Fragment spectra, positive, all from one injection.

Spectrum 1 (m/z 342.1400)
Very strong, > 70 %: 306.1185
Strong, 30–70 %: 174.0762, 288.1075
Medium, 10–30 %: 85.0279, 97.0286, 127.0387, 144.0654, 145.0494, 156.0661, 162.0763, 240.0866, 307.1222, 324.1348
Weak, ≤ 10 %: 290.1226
C12H24NO10+; most likely C12H23NO10 as [M+H]+. No structure assigned. Eluted at 16 s.
Annotated peaks: m/z 85.0279 C4H5O2+; m/z 97.0286 C5H5O2+; m/z 127.0387 C6H7O3+; m/z 144.0654 C6H10NO3+; m/z 145.0494 C6H9O4+; m/z 156.0661 C7H10NO3+; m/z 162.0763 C6H12NO4+; m/z 174.0762 C7H12NO4+; m/z 240.0866 C11H14NO5+; m/z 288.1075 C12H18NO7+; m/z 306.1185 C12H20NO8+

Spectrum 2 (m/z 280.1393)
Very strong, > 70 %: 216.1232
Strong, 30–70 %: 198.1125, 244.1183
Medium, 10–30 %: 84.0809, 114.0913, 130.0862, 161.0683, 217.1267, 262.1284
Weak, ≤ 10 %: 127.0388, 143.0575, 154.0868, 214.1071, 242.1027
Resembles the [M+H]+ spectrum of a known compound (CC(C)(C)C(N)C(=O)OCC(=O)C(O)C(O)C(O)CO, m/z 294.1547); the precursor differs by -CH2. Likely C11H21NO7, observed as [M+H]+. The formula is firmer than the structure. Eluted at 17 s.
Annotated peaks: m/z 84.0809 C5H10N+; m/z 114.0913 C6H12NO+; m/z 130.0862 C6H12NO2+; m/z 154.0868 C8H12NO2+; m/z 198.1125 C10H16NO3+; m/z 216.1232 C10H18NO4+; m/z 244.1183 C11H18NO5+; m/z 262.1284 C11H20NO6+

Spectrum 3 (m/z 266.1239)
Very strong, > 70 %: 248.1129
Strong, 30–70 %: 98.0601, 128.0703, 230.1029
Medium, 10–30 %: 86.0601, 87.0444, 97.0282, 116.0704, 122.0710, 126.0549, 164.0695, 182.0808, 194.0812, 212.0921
C10H20NO7+; most likely C10H19NO7 as [M+H]+. No structure assigned. Likely class: Carboxylic acids and derivatives. Eluted at 18 s.
Structure candidates for C10H19NO7 [M+H]+, most likely first: 1-[(3-carboxypropyl)amino]-1-deoxy-fructofuranose, O=C(O)CCCNCC1(O)OC(CO)C(O)C1O: 30%; O=C(O)CCCNCC1(O)OCC(O)C(O)C1O: 9%; O=C(O)CCCNC1C(O)OC(CO)C(O)C1O: 6%; O=C(O)CCCNCC(=O)C(O)C(O)C(O)CO: 4%; O=C(O)CCCNCC1OC(O)(CO)C(O)C1O: 3%; something else: 48%
Annotated peaks: m/z 86.0601 C4H8NO+; m/z 87.0444 C4H7O2+; m/z 97.0282 C5H5O2+; m/z 98.0601 C5H8NO+; m/z 116.0704 C5H10NO2+; m/z 126.0549 C6H8NO2+; m/z 128.0703 C6H10NO2+; m/z 164.0695 C9H10NO2+; m/z 182.0808 C9H12NO3+; m/z 194.0812 C10H12NO3+; m/z 212.0921 C10H14NO4+; m/z 230.1029 C10H16NO5+; m/z 248.1129 C10H18NO6+

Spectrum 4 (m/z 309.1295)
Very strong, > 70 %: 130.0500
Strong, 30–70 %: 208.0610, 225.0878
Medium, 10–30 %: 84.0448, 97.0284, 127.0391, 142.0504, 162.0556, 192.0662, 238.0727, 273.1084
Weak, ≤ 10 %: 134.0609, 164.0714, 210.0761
C11H21N2O8+; most likely C11H20N2O8 as [M+H]+. No structure assigned. Likely class: Carboxylic acids and derivatives. Eluted at 19 s.
Structure candidates for C11H20N2O8 [M+H]+, most likely first: NC(=O)CCC(NCC(=O)C(O)C(O)C(O)CO)C(=O)O: 45%; NC(=O)CCC(NC(C=O)C(O)C(O)C(O)CO)C(=O)O (in silico): 3%; something else: 52%
Annotated peaks: m/z 84.0448 C4H6NO+; m/z 97.0284 C5H5O2+; m/z 127.0391 C6H7O3+; m/z 130.0500 C5H8NO3+; m/z 142.0504 C6H8NO3+; m/z 162.0556 C9H8NO2+; m/z 164.0714 C9H10NO2+; m/z 192.0662 C10H10NO3+; m/z 208.0610 C10H10NO4+; m/z 210.0761 C10H12NO4+; m/z 273.1084 C11H17N2O6+

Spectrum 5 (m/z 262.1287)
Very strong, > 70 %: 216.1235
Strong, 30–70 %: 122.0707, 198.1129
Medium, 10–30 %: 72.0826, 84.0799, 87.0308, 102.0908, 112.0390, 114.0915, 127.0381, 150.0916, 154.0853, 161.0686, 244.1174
Composition C11H20NO6+; not identified further. Likely class: Carboxylic acids and derivatives. Eluted at 20 s.
Structure candidates for C11H21NO7 [M+H-H2O]+, most likely first: CC(C)C(NCC(=O)C(O)C(O)C(O)CO)C(=O)O: 14%; N-(1-deoxy-fructopyranos-1-yl)-valine betaine, CC(C)C(NCC1(O)OCC(O)C(O)C1O)C(=O)O: 8%; N-(1-Deoxy-1-fructosyl)valine, CC(C)C(NCC1(O)OC(CO)C(O)C1O)C(=O)O: 7%; something else: 71%
Annotated peaks: m/z 84.0799 C5H10N+; m/z 102.0908 C5H12NO+; m/z 112.0390 C5H6NO2+; m/z 114.0915 C6H12NO+; m/z 127.0381 C6H7O3+; m/z 150.0916 C9H12NO+; m/z 154.0853 C8H12NO2+; m/z 198.1129 C10H16NO3+; m/z 216.1235 C10H18NO4+; m/z 244.1174 C11H18NO5+

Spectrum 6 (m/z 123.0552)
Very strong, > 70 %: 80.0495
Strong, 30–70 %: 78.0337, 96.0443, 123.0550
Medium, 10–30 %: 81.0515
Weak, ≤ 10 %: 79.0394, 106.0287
C6H6N2O, seen as [M+H]+; assigned to Nicotinamide, NC(=O)c1cccnc1. Likely class: Pyridines and derivatives. Eluted at 21 s.
Structure candidates for C6H6N2O [M+H]+, most likely first: Nicotinamide, NC(=O)c1cccnc1: 91%; something else: 9%
Annotated peaks: m/z 78.0337 C5H4N+; m/z 80.0495 C5H6N+; m/z 96.0443 C5H6NO+; m/z 106.0287 C6H4NO+; m/z 123.0550 C6H7N2O+ precursor

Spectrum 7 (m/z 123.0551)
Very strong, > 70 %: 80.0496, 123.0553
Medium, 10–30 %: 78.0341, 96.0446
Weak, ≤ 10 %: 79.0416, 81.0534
Composition C6H7N2O+; not identified further. Likely class: Pyridines and derivatives. Eluted at 22 s.
Annotated peaks: m/z 78.0341 C5H4N+; m/z 80.0496 C5H6N+; m/z 96.0446 C5H6NO+; m/z 123.0553 C6H7N2O+ precursor

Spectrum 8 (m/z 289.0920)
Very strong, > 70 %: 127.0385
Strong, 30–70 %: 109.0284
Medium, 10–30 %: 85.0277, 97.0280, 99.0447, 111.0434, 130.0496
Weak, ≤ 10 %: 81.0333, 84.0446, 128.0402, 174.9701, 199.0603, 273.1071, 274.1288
Composition C12H17O8+; not identified further. Eluted at 22 s.
Annotated peaks: m/z 81.0333 C5H5O+; m/z 85.0277 C4H5O2+; m/z 97.0280 C5H5O2+; m/z 99.0447 C5H7O2+; m/z 109.0284 C6H5O2+; m/z 111.0434 C6H7O2+; m/z 127.0385 C6H7O3+; m/z 199.0603 C9H11O5+

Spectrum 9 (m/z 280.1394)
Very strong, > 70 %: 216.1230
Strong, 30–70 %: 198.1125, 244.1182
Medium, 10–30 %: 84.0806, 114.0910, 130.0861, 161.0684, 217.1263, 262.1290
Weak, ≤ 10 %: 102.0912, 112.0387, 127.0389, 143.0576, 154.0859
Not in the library, but it fragments like a known compound (CC(C)(C)C(N)C(=O)OCC(=O)C(O)C(O)C(O)CO) offset by -14.0157 = -CH2. So [M+H]+ of C11H21NO7. The formula is firmer than the structure. Eluted at 25 s.
Annotated peaks: m/z 84.0806 C5H10N+; m/z 102.0912 C5H12NO+; m/z 114.0910 C6H12NO+; m/z 130.0861 C6H12NO2+; m/z 154.0859 C8H12NO2+; m/z 198.1125 C10H16NO3+; m/z 216.1230 C10H18NO4+; m/z 244.1182 C11H18NO5+; m/z 262.1290 C11H20NO6+

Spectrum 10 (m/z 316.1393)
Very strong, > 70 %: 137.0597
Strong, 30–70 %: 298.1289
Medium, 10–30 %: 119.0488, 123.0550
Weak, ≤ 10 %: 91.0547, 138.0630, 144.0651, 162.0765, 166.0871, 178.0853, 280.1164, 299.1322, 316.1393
C14H22NO7+; most likely C14H21NO7 as [M+H]+. No structure assigned. Eluted at 26 s.
Structure candidates for C14H21NO7 [M+H]+, most likely first: Oc1ccc(CCNCC2(O)OCC(O)C(O)C2O)cc1O: 20%; OCC1OC(O)(CNCCc2ccc(O)c(O)c2)C(O)C1O (in silico): 3%; something else: 77%
Annotated peaks: m/z 91.0547 C7H7+; m/z 119.0488 C8H7O+; m/z 137.0597 C8H9O2+; m/z 144.0651 C6H10NO3+; m/z 162.0765 C6H12NO4+; m/z 166.0871 C9H12NO2+; m/z 178.0853 C10H12NO2+; m/z 298.1289 C14H20NO6+; m/z 316.1393 C14H22NO7+ precursor

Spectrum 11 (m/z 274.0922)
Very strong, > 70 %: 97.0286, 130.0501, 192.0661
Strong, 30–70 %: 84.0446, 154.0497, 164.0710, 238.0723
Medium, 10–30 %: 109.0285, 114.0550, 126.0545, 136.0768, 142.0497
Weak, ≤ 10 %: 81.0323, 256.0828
Composition C11H16NO7+; not identified further. Likely class: Carboxylic acids and derivatives. Eluted at 26 s.
Structure candidates for C11H17NO8 [M+H-H2O]+, most likely first: N-Fructosyl pyroglutamate, O=C(O)C1CCC(=O)N1CC1(O)OC(CO)C(O)C1O: 12%; O=C(O)C1CCC(=O)N1CC1(O)OCC(O)C(O)C1O: 7%; O=C(CN1C(=O)CCC1C(=O)O)C(O)C(O)C(O)CO: 4%; something else: 77%
Annotated peaks: m/z 84.0446 C4H6NO+; m/z 97.0286 C5H5O2+; m/z 109.0285 C6H5O2+; m/z 114.0550 C5H8NO2+; m/z 126.0545 C6H8NO2+; m/z 130.0501 C5H8NO3+; m/z 142.0497 C6H8NO3+; m/z 154.0497 C7H8NO3+; m/z 164.0710 C9H10NO2+; m/z 192.0661 C10H10NO3+

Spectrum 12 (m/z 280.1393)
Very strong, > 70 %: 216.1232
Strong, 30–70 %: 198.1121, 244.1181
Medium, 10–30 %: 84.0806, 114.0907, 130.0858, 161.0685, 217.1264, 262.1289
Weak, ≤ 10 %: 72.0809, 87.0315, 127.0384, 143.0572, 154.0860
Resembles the [M+H]+ spectrum of a known compound (CC(C)(C)C(N)C(=O)OCC(=O)C(O)C(O)C(O)CO, m/z 294.1547); the precursor differs by -CH2. Likely C11H21NO7, observed as [M+H]+. The link is tentative. Eluted at 27 s.
Annotated peaks: m/z 72.0809 C4H10N+; m/z 84.0806 C5H10N+; m/z 114.0907 C6H12NO+; m/z 130.0858 C6H12NO2+; m/z 154.0860 C8H12NO2+; m/z 198.1121 C10H16NO3+; m/z 216.1232 C10H18NO4+; m/z 244.1181 C11H18NO5+; m/z 262.1289 C11H20NO6+

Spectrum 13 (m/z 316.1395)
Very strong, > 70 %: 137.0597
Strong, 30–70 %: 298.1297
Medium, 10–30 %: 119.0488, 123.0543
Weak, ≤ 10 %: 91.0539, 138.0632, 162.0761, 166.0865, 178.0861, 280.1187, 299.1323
Composition C14H22NO7+; not identified further. Eluted at 27 s.
Annotated peaks: m/z 91.0539 C7H7+; m/z 119.0488 C8H7O+; m/z 137.0597 C8H9O2+; m/z 162.0761 C6H12NO4+; m/z 166.0865 C9H12NO2+; m/z 178.0861 C10H12NO2+

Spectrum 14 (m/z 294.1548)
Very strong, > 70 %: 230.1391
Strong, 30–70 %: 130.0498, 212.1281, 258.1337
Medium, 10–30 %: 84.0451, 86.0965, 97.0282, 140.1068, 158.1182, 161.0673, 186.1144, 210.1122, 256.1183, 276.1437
C12H24NO7+; most likely C12H23NO7 as [M+H]+. No structure assigned. Likely class: Carboxylic acids and derivatives. Eluted at 31 s.
Structure candidates for C12H23NO7 [M+H]+, most likely first: CC(C)CC(NC(C=O)C(O)C(O)C(O)CO)C(=O)O: 20%; CCC(C)C(NC(C=O)C(O)C(O)C(O)CO)C(=O)O (in silico): 7%; something else: 73%
Annotated peaks: m/z 84.0451 C4H6NO+; m/z 86.0965 C5H12N+; m/z 97.0282 C5H5O2+; m/z 130.0498 C5H8NO3+; m/z 140.1068 C8H14NO+; m/z 158.1182 C8H16NO2+; m/z 210.1122 C11H16NO3+; m/z 212.1281 C11H18NO3+; m/z 230.1391 C11H20NO4+; m/z 258.1337 C12H20NO5+; m/z 276.1437 C12H22NO6+

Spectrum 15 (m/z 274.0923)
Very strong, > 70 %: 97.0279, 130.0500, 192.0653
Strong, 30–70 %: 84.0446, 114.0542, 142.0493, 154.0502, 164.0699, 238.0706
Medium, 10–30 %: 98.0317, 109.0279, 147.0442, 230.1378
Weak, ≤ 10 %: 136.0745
Composition C11H16NO7+; not identified further. Eluted at 32 s.
Structure candidates for C11H17NO8 [M+H-H2O]+, most likely first: N-Fructosyl pyroglutamate, O=C(O)C1CCC(=O)N1CC1(O)OC(CO)C(O)C1O: 12%; O=C(O)C1CCC(=O)N1CC1(O)OCC(O)C(O)C1O: 7%; O=C(CN1C(=O)CCC1C(=O)O)C(O)C(O)C(O)CO: 4%; something else: 77%
Annotated peaks: m/z 84.0446 C4H6NO+; m/z 97.0279 C5H5O2+; m/z 109.0279 C6H5O2+; m/z 114.0542 C5H8NO2+; m/z 130.0500 C5H8NO3+; m/z 142.0493 C6H8NO3+; m/z 147.0442 C9H7O2+; m/z 154.0502 C7H8NO3+; m/z 164.0699 C9H10NO2+; m/z 192.0653 C10H10NO3+; m/z 238.0706 C11H12NO5+

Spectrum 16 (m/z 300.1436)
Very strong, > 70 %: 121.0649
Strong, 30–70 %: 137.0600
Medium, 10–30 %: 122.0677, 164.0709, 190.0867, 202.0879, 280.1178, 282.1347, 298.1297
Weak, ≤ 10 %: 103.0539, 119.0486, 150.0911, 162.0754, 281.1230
C14H22NO6+; most likely C14H21NO6 as [M+H]+. No structure assigned. Eluted at 36 s.
Annotated peaks: m/z 103.0539 C8H7+; m/z 119.0486 C8H7O+; m/z 121.0649 C8H9O+; m/z 137.0600 C8H9O2+; m/z 150.0911 C9H12NO+; m/z 162.0754 C6H12NO4+; m/z 164.0709 C9H10NO2+; m/z 190.0867 C11H12NO2+

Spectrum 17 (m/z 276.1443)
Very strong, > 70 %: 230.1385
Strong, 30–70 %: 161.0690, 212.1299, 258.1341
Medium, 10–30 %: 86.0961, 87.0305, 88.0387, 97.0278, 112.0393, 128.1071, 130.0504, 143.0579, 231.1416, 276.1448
Composition C12H22NO6+; not identified further. Likely class: Carboxylic acids and derivatives. Eluted at 37 s.
Structure candidates for C12H23NO7 [M+H-H2O]+, most likely first: CC(C)CC(NCC(=O)C(O)C(O)C(O)CO)C(=O)O: 18%; CC(C)CC(NC(C=O)C(O)C(O)C(O)CO)C(=O)O: 16%; something else: 66%
Annotated peaks: m/z 86.0961 C5H12N+; m/z 88.0387 C3H6NO2+; m/z 97.0278 C5H5O2+; m/z 112.0393 C5H6NO2+; m/z 128.1071 C7H14NO+; m/z 130.0504 C5H8NO3+; m/z 230.1385 C11H20NO4+; m/z 258.1341 C12H20NO5+; m/z 276.1448 C12H22NO6+ precursor

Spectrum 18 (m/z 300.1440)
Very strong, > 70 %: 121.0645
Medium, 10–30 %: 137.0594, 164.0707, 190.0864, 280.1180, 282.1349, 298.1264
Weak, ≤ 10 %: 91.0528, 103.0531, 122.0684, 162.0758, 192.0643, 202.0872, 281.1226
C14H22NO6+; most likely C14H21NO6 as [M+H]+. No structure assigned. Eluted at 37 s.
Annotated peaks: m/z 121.0645 C8H9O+; m/z 137.0594 C8H9O2+; m/z 162.0758 C6H12NO4+; m/z 164.0707 C9H10NO2+; m/z 190.0864 C11H12NO2+

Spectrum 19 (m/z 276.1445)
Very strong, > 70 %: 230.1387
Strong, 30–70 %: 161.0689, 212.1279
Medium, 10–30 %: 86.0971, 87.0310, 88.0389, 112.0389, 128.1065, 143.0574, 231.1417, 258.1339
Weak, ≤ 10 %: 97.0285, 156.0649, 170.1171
Composition C12H22NO6+; not identified further. Eluted at 38 s.
Structure candidates for C12H23NO7 [M+H-H2O]+, most likely first: CC(C)CC(NCC(=O)C(O)C(O)C(O)CO)C(=O)O: 18%; CC(C)CC(NC(C=O)C(O)C(O)C(O)CO)C(=O)O: 16%; something else: 66%
Annotated peaks: m/z 86.0971 C5H12N+; m/z 88.0389 C3H6NO2+; m/z 97.0285 C5H5O2+; m/z 112.0389 C5H6NO2+; m/z 128.1065 C7H14NO+; m/z 156.0649 C7H10NO3+; m/z 170.1171 C9H16NO2+; m/z 212.1279 C11H18NO3+; m/z 230.1387 C11H20NO4+; m/z 258.1339 C12H20NO5+

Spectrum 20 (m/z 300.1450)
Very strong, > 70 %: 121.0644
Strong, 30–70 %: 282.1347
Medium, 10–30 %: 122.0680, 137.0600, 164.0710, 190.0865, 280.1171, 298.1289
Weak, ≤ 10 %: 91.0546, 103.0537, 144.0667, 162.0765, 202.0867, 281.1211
C14H22NO6+; most likely C14H21NO6 as [M+H]+. No structure assigned. Eluted at 38 s.
Annotated peaks: m/z 91.0546 C7H7+; m/z 103.0537 C8H7+; m/z 121.0644 C8H9O+; m/z 137.0600 C8H9O2+; m/z 162.0765 C6H12NO4+; m/z 164.0710 C9H10NO2+; m/z 190.0865 C11H12NO2+; m/z 202.0867 C12H12NO2+

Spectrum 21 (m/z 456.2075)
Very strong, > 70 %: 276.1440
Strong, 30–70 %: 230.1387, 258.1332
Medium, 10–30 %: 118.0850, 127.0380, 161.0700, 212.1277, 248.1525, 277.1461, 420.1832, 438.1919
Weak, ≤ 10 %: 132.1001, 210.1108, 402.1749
C18H34NO12+; most likely C18H33NO12 as [M+H]+. No structure assigned. Eluted at 46 s.
Structure candidates for C18H33NO12 [M+H]+, most likely first: CC(C)CC(NCC1(O)OCC(O)C(OC2OC(CO)C(O)C(O)C2O)C1O)C(=O)O: 23%; CC(C)CC(NCC1(O)OC(CO)C(OC2OC(CO)C(O)C(O)C2O)C1O)C(=O)O: 13%; something else: 64%
Annotated peaks: m/z 127.0380 C6H7O3+; m/z 212.1277 C11H18NO3+; m/z 230.1387 C11H20NO4+; m/z 258.1332 C12H20NO5+; m/z 276.1440 C12H22NO6+; m/z 402.1749 C18H28NO9+

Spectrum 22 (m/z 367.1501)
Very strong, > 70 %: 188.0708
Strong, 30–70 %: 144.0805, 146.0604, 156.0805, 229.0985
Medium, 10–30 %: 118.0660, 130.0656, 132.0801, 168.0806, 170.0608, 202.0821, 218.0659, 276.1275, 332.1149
1-beta-D-Glucopyranosyl-L-tryptophan, NC(Cc1cn(C2OC(CO)C(O)C(O)C2O)c2ccccc12)C(=O)O or a close isomer (C17H22N2O7, [M+H]+). Eluted at 125 s.
Structure candidates for C17H22N2O7 [M+H]+, most likely first: 1-beta-D-Glucopyranosyl-L-tryptophan, NC(Cc1cn(C2OC(CO)C(O)C(O)C2O)c2ccccc12)C(=O)O: 35%; Tryptophan 2-C-mannoside, NC(Cc1c(C2OC(CO)C(O)C(O)C2O)[nH]c2ccccc12)C(=O)O: 9%; something else: 56%
Annotated peaks: m/z 118.0660 C8H8N+; m/z 130.0656 C9H8N+; m/z 132.0801 C9H10N+; m/z 144.0805 C10H10N+; m/z 146.0604 C9H8NO+; m/z 156.0805 C11H10N+; m/z 168.0806 C12H10N+; m/z 170.0608 C11H8NO+; m/z 188.0708 C11H10NO2+; m/z 218.0659 C8H12NO6+

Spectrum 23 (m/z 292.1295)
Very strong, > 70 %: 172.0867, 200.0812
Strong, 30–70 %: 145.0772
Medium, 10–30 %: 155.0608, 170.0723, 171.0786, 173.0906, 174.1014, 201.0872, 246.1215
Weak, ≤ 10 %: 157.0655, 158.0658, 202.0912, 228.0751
C14H18N3O4+; most likely C14H17N3O4 as [M+H]+. No structure assigned. Eluted at 164 s.
Annotated peaks: m/z 155.0608 C10H7N2+; m/z 157.0655 C11H9O+; m/z 170.0723 C12H10O+•; m/z 171.0786 C10H9N3+•; m/z 172.0867 C10H10N3+; m/z 200.0812 C11H10N3O+

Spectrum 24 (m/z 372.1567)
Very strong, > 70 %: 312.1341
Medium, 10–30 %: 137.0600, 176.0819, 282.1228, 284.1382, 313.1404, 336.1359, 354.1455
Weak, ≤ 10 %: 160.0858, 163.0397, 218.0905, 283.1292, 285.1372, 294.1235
C19H22N3O5+; most likely C19H21N3O5 as [M+H]+. No structure assigned. Eluted at 191 s.
Annotated peaks: m/z 137.0600 C8H9O2+; m/z 160.0858 C9H10N3+; m/z 163.0397 C9H7O3+; m/z 176.0819 C9H10N3O+; m/z 282.1228 C16H16N3O2+; m/z 283.1292 C13H19N2O5+; m/z 284.1382 C16H18N3O2+; m/z 294.1235 C17H16N3O2+; m/z 312.1341 C17H18N3O3+; m/z 354.1455 C19H20N3O4+

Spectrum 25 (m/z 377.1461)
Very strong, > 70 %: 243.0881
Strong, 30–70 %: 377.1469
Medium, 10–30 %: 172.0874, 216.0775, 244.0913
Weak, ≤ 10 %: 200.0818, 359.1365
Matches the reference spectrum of Riboflavin. Formula C17H20N4O6, ion [M+H]+, structure Cc1cc2nc3c(=O)[nH]c(=O)nc-3n(CC(O)C(O)C(O)CO)c2cc1C. Compound class: Organoheterocyclic compounds > Pteridines and derivatives. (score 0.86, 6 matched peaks). Eluted at 204 s.
Annotated peaks: m/z 172.0874 C10H10N3+; m/z 200.0818 C11H10N3O+; m/z 243.0881 C12H11N4O2+ (*n1c2nc(=O)[nH]c(=O)c-2nc2cc(C)c(C)cc21); m/z 377.1469 C17H21N4O6+ precursor

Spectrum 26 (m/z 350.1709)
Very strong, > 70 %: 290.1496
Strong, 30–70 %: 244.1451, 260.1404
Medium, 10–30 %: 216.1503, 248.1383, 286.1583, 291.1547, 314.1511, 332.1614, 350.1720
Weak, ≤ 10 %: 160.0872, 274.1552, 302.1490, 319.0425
C17H24N3O5+; most likely C17H23N3O5 as [M+H]+. No structure assigned. Eluted at 209 s.
Annotated peaks: m/z 160.0872 C9H10N3+; m/z 216.1503 C15H20O+•; m/z 244.1451 C14H18N3O+; m/z 248.1383 C13H18N3O2+; m/z 260.1404 C16H20O3+•; m/z 274.1552 C15H20N3O2+; m/z 290.1496 C15H20N3O3+; m/z 302.1490 C16H20N3O3+; m/z 350.1720 C17H24N3O5+ precursor

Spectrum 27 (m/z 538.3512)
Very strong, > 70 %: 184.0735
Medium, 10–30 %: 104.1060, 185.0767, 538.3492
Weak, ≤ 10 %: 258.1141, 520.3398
C26H53NO8P+; most likely C26H52NO8P as [M+H]+. No structure assigned. Likely class: Glycerophospholipids. Eluted at 339 s.
Annotated peaks: m/z 104.1060 C5H14NO+; m/z 184.0735 C5H15NO4P+; m/z 520.3398 C26H51NO7P+; m/z 538.3492 C26H53NO8P+ precursor

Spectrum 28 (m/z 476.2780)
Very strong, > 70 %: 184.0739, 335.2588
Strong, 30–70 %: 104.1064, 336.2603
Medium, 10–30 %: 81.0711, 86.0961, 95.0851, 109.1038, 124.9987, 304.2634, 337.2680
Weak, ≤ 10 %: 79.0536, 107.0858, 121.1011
Composition C23H43NO7P+; not identified further. Likely class: Glycerophospholipids. Eluted at 368 s.
Annotated peaks: m/z 79.0536 C6H7+; m/z 86.0961 C5H12N+; m/z 95.0851 C7H11+; m/z 104.1064 C5H14NO+; m/z 107.0858 C8H11+; m/z 121.1011 C9H13+; m/z 124.9987 C2H6O4P+; m/z 184.0739 C5H15NO4P+; m/z 304.2634 C20H34NO+

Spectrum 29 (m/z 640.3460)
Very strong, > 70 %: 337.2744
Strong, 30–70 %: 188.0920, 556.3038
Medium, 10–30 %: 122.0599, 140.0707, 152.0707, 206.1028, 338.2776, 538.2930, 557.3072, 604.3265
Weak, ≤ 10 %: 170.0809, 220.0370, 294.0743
C29H55NO12P+; most likely C29H54NO12P as [M+H]+. No structure assigned. Likely class: Glycerophospholipids. Eluted at 381 s.
Structure candidates for C29H54NO12P [M+H]+, most likely first: CCCCCC=CCC=CCCCCCCCC(=O)OCC(O)COP(=O)(O)OCCNCC1(O)OCC(O)C(O)C1O: 44%; CCCCCC=CCC=CCCCCCCCC(=O)OC(CO)COP(=O)(O)OCCNCC1(O)OCC(O)C(O)C1O: 27%; Hexosyl LPE 18:2, CCCCCC=CCC=CCCCCCCCC(=O)OC(CO)COP(=O)(O)OCCNC1OC(CO)C(O)C(O)C1O: 6%; something else: 23%
Annotated peaks: m/z 122.0599 C7H8NO+; m/z 140.0707 C7H10NO2+; m/z 152.0707 C8H10NO2+; m/z 170.0809 C8H12NO3+; m/z 188.0920 C8H14NO4+; m/z 206.1028 C8H16NO5+; m/z 220.0370 C7H11NO5P+; m/z 294.0743 C10H17NO7P+; m/z 538.2930 C28H45NO7P+; m/z 556.3038 C28H47NO8P+

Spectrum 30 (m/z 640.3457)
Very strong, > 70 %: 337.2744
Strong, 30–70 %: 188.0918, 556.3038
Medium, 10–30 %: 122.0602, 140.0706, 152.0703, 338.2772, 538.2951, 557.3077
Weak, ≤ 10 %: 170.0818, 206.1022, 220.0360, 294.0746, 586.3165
C29H55NO12P+; most likely C29H54NO12P as [M+H]+. No structure assigned. Likely class: Glycerophospholipids. Eluted at 383 s.
Structure candidates for C29H54NO12P [M+H]+, most likely first: CCCCCC=CCC=CCCCCCCCC(=O)OCC(O)COP(=O)(O)OCCNCC1(O)OCC(O)C(O)C1O: 44%; CCCCCC=CCC=CCCCCCCCC(=O)OC(CO)COP(=O)(O)OCCNCC1(O)OCC(O)C(O)C1O: 27%; Hexosyl LPE 18:2, CCCCCC=CCC=CCCCCCCCC(=O)OC(CO)COP(=O)(O)OCCNC1OC(CO)C(O)C(O)C1O: 6%; something else: 23%
Annotated peaks: m/z 122.0602 C7H8NO+; m/z 140.0706 C7H10NO2+; m/z 152.0703 C8H10NO2+; m/z 170.0818 C8H12NO3+; m/z 188.0918 C8H14NO4+; m/z 206.1022 C8H16NO5+; m/z 220.0360 C7H11NO5P+; m/z 556.3038 C28H47NO8P+

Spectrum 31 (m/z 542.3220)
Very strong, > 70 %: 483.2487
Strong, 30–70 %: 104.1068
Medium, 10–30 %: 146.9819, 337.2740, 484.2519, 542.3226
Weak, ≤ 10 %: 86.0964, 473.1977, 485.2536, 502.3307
C26H50NNaO7P+; most likely C26H50NO7P as [M+Na]+. No structure assigned. Likely class: Glycerophospholipids. Eluted at 392 s.
Annotated peaks: m/z 86.0964 C5H12N+; m/z 104.1068 C5H14NO+; m/z 146.9819 C2H5NaO4P+; m/z 337.2740 C21H37O3+; m/z 483.2487 C23H41NaO7P+

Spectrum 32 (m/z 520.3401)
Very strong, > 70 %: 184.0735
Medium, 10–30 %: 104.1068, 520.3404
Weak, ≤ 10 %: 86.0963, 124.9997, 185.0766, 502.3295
Lipid: LPC 18:2 (C26H50NO7P, [M+H]+). Eluted at 393 s.
Annotated peaks: m/z 86.0963 C5H12N+; m/z 104.1068 C5H14NO+; m/z 124.9997 C2H6O4P+; m/z 184.0735 C5H15NO4P+; m/z 502.3295 C26H49NO6P+; m/z 520.3404 C26H51NO7P+ precursor

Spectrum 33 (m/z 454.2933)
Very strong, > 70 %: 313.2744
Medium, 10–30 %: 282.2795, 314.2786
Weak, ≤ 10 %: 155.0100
LPE 16:0, C21H44NO7P, [M+H]+; lysophosphatidylethanolamine by its class-specific fragments. Eluted at 403 s.
Annotated peaks: m/z 155.0100 C3H8O5P+; m/z 282.2795 C18H36NO+

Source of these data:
Source given for the study: food metagenome
MS platform: maXis
Preparation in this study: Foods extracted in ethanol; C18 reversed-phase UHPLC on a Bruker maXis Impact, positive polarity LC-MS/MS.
Sample metadata: dose: 10x dilution; method: C18 RP-UHPLC, positive mode, maXis Impact; extract: ethanol; material: food
Title: FOOD Project - Plate 1
Repository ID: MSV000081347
